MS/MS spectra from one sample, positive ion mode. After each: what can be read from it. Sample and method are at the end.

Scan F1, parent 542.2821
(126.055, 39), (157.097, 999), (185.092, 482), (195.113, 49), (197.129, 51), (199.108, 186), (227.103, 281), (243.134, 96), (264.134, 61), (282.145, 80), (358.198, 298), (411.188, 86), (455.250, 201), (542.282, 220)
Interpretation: Ion C24H40N5O9+, likely [M+H]+ of C24H39N5O9; structure open. Class: Polypeptides. Estimated probability 1.00. RT 120 s.
Annotated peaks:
  542.282 C24H40N5O9+ (precursor)
  455.250 C21H35N4O7+ (C3H5NO2 lost)
  411.188 C18H27N4O7+
  358.198 C16H28N3O6+
  282.145 C13H20N3O4+
  264.134 C13H18N3O3+
  243.134 C11H19N2O4+
  227.103 C10H15N2O4+
  199.108 C9H15N2O3+
  197.129 C10H17N2O2+
  195.113 C10H15N2O2+
  185.092 C8H13N2O3+
  157.097 C7H13N2O2+
Chance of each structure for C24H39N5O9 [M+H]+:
  CC(C)CC(NC(=O)C(CCC(=O)O)NC(=O)C1CCCN1C(=O)C1CCCN1C(=O)C(N)CO)C(=O)O (in silico) (0.12)
  CCC(C)C(NC(=O)C(CCC(=O)O)NC(=O)C1CCCN1C(=O)C1CCCN1C(=O)C(N)CO)C(=O)O (in silico) (0.08)
  other (0.80)

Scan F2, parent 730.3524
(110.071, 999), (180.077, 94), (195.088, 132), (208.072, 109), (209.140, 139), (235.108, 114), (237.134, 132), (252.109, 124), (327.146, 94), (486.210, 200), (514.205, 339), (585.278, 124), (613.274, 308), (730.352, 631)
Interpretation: Level 4: C39H45F2N7O5 | [M+H]+. RT 126 s.
Annotated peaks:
  730.352 C39H46F2N7O5+ (precursor)
  514.205 C29H26F2N5O2+
  252.109 C10H14N5O3+
  237.134 C11H17N4O2+
  235.108 C12H15N2O3+
  208.072 C9H10N3O3+
  195.088 C8H11N4O2+
  110.071 C5H8N3+

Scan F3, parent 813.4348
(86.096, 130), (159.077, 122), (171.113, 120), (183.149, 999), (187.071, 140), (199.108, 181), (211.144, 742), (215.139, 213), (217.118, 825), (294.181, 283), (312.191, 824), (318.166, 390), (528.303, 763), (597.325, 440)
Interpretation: Ion C36H61N8O13+, likely [M+H]+ of C36H60N8O13; structure open. Estimated probability 0.96. RT 128 s.
Annotated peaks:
  318.166 C13H24N3O6+
  312.191 C15H26N3O4+
  294.181 C15H24N3O3+
  217.118 C9H17N2O4+
  215.139 C10H19N2O3+
  211.144 C11H19N2O2+
  199.108 C9H15N2O3+
  187.071 C7H11N2O4+
  183.149 C10H19N2O+
  171.113 C8H15N2O2+
  159.077 C6H11N2O3+
  86.096 C5H12N+

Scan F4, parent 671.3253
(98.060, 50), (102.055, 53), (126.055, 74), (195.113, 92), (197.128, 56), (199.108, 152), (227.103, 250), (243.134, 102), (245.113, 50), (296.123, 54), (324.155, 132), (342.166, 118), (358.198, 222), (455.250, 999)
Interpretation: Ion C29H47N6O12+, likely [M+H]+ of C29H46N6O12; structure open. Class: Polypeptides. Estimated probability 0.99. RT 126 s.
Annotated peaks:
  358.198 C16H28N3O6+
  342.166 C15H24N3O6+
  324.155 C15H22N3O5+
  245.113 C10H17N2O5+
  243.134 C11H19N2O4+
  227.103 C10H15N2O4+
  199.108 C9H15N2O3+
  197.128 C10H17N2O2+
  195.113 C10H15N2O2+
  126.055 C6H8NO2+
  102.055 C4H8NO2+
  98.060 C5H8NO+

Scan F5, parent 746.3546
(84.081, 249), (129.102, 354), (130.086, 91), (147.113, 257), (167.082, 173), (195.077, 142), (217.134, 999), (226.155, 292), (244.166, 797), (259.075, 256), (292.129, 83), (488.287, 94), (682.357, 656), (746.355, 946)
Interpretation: Ion C35H52N7O9S+, likely [M+H]+ of C35H51N7O9S; structure open. Class: Polypeptides. Estimated probability 0.96. RT 123 s.
Annotated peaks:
  746.355 C35H52N7O9S+ (precursor)
  682.357 C34H48N7O8+ (CH4OS lost)
  292.129 C14H18N3O4+
  244.166 C11H22N3O3+
  226.155 C11H20N3O2+
  217.134 C13H17N2O+
  195.077 C9H11N2O3+
  167.082 C8H11N2O2+
  147.113 C6H15N2O2+
  130.086 C6H12NO2+
  129.102 C6H13N2O+
  84.081 C5H10N+
Chance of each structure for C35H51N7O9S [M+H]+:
  CS(=O)CCC(NC(=O)C1CCC(=O)N1)C(=O)N1CCCC1C(=O)NC(Cc1ccccc1)C(=O)N1CCCC1C(=O)NC(CCCCN)C(=O)O (in silico) (0.21)
  other (0.79)

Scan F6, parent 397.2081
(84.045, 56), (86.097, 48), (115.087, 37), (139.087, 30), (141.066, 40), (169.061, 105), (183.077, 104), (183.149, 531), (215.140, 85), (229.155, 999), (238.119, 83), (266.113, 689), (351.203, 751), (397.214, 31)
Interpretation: Ion C18H29N4O6+, likely [M+H]+ of C18H28N4O6; structure open. Class: Polypeptides. Estimated probability 0.96. RT 122 s.
Annotated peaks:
  351.203 C17H27N4O4+ (CH2O2 lost)
  266.113 C12H16N3O4+
  238.119 C11H16N3O3+
  229.155 C11H21N2O3+
  215.140 C10H19N2O3+
  183.149 C10H19N2O+
  183.077 C8H11N2O3+
  169.061 C7H9N2O3+
  86.097 C5H12N+
  84.045 C4H6NO+
Chance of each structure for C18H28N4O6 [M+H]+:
  CCC(C)C(NC(=O)C1CCCN1C(=O)CNC(=O)C1CCC(=O)N1)C(=O)O (in silico) (0.18)
  CC(C)CC(NC(=O)C1CCCN1C(=O)CNC(=O)C1CCC(=O)N1)C(=O)O (in silico) (0.05)
  other (0.77)

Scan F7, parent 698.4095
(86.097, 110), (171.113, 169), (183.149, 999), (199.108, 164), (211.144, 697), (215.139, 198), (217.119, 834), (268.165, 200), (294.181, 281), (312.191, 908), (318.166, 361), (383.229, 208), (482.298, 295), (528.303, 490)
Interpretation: Ion C32H56N7O10+, likely [M+H]+ of C32H55N7O10; structure open. Class: Polypeptides. Estimated probability 0.97. RT 120 s.
Annotated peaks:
  528.303 C24H42N5O8+
  383.229 C18H31N4O5+
  318.166 C13H24N3O6+
  312.191 C15H26N3O4+
  294.181 C15H24N3O3+
  268.165 C13H22N3O3+
  217.119 C9H17N2O4+
  215.139 C10H19N2O3+
  211.144 C11H19N2O2+
  199.108 C9H15N2O3+
  183.149 C10H19N2O+
  171.113 C8H15N2O2+
  86.097 C5H12N+

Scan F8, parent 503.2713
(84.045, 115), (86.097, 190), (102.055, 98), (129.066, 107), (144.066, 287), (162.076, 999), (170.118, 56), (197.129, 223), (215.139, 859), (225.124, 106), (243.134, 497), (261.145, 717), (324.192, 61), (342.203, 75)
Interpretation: Ion C22H39N4O9+, likely [M+H]+ of C22H38N4O9; structure open. Class: Polypeptides. Estimated probability 0.98. RT 123 s.
Annotated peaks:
  342.203 C16H28N3O5+
  324.192 C16H26N3O4+
  261.145 C11H21N2O5+
  243.134 C11H19N2O4+
  225.124 C11H17N2O3+
  215.139 C10H19N2O3+
  197.129 C10H17N2O2+
  170.118 C9H16NO2+
  162.076 C6H12NO4+
  144.066 C6H10NO3+
  129.066 C5H9N2O2+
  102.055 C4H8NO2+
  86.097 C5H12N+
  84.045 C4H6NO+

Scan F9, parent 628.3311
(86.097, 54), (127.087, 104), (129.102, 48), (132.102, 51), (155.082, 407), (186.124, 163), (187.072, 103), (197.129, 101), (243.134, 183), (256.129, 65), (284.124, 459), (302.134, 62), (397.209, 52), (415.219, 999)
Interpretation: Ion C27H46N7O10+, likely [M+H]+ of C27H45N7O10; structure open. Estimated probability 0.97. RT 124 s.
Annotated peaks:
  415.219 C18H31N4O7+
  397.209 C18H29N4O6+
  302.134 C12H20N3O6+
  284.124 C12H18N3O5+
  256.129 C11H18N3O4+
  243.134 C11H19N2O4+
  197.129 C10H17N2O2+
  187.072 C7H11N2O4+
  186.124 C8H16N3O2+
  155.082 C7H11N2O2+
  132.102 C6H14NO2+
  129.102 C6H13N2O+
  127.087 C6H11N2O+
  86.097 C5H12N+
Chance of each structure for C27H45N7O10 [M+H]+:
  CCC(C)C(NC(=O)C(CCC(=O)O)NC(=O)CNC(=O)C1CCCN1C(=O)C(NC(=O)C(N)CC(N)=O)C(C)C)C(=O)O (in silico) (0.08)
  CC(C)CC(NC(=O)C(CCC(=O)O)NC(=O)CNC(=O)C1CCCN1C(=O)C(NC(=O)C(N)CC(N)=O)C(C)C)C(=O)O (in silico) (0.03)
  other (0.89)

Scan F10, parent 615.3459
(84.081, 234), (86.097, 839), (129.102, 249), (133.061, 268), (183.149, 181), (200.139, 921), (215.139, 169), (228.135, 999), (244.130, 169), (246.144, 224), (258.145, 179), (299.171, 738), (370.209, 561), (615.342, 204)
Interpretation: Ion C26H47N8O9+, likely [M+H]+ of C26H46N8O9; structure open. Estimated probability 0.95. RT 121 s.
Annotated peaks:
  615.342 C26H47N8O9+ (precursor)
  370.209 C16H28N5O5+
  258.145 C11H20N3O4+
  246.144 C10H20N3O4+
  244.130 C10H18N3O4+
  228.135 C10H18N3O3+
  215.139 C10H19N2O3+
  200.139 C9H18N3O2+
  183.149 C10H19N2O+
  133.061 C4H9N2O3+
  129.102 C6H13N2O+
  86.097 C5H12N+
  84.081 C5H10N+

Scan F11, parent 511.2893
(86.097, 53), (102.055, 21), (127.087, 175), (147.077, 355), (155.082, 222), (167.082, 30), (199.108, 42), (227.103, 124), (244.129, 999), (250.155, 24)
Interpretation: Composition C23H39N6O7+; not identified further. Class: Polypeptides. Estimated probability 0.91. RT 119 s.
Annotated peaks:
  244.129 C10H18N3O4+
  227.103 C10H15N2O4+
  199.108 C9H15N2O3+
  155.082 C7H11N2O2+
  147.077 C5H11N2O3+
  127.087 C6H11N2O+
  86.097 C5H12N+

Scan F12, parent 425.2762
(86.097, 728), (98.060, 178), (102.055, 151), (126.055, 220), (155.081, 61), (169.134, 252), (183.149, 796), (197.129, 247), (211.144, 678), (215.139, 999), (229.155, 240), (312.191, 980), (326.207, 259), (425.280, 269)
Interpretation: Ion C21H37N4O5+, likely [M+H]+ of C21H36N4O5; structure open. Class: Polypeptides. Estimated probability 0.98. RT 125 s.
Annotated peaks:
  425.280 C21H37N4O5+ (precursor)
  326.207 C16H28N3O4+ (C5H9NO lost)
  312.191 C15H26N3O4+
  229.155 C11H21N2O3+
  215.139 C10H19N2O3+
  211.144 C11H19N2O2+
  197.129 C10H17N2O2+
  183.149 C10H19N2O+
  169.134 C9H17N2O+
  155.081 C7H11N2O2+
  126.055 C6H8NO2+
  102.055 C4H8NO2+
  98.060 C5H8NO+
  86.097 C5H12N+
Chance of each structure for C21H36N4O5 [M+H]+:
  CCC(C)C(N)C(=O)N1CCCC1C(=O)N1CCCC1C(=O)NC(C(=O)O)C(C)C (in silico) (0.12)
  CC(C)CC(N)C(=O)N1CCCC1C(=O)N1CCCC1C(=O)NC(C(=O)O)C(C)C (in silico) (0.08)
  other (0.80)

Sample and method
Organism or sample type: Bacillus subtilis
Mass spectrometer: Q-Exactive
Genotype: wild type
Study: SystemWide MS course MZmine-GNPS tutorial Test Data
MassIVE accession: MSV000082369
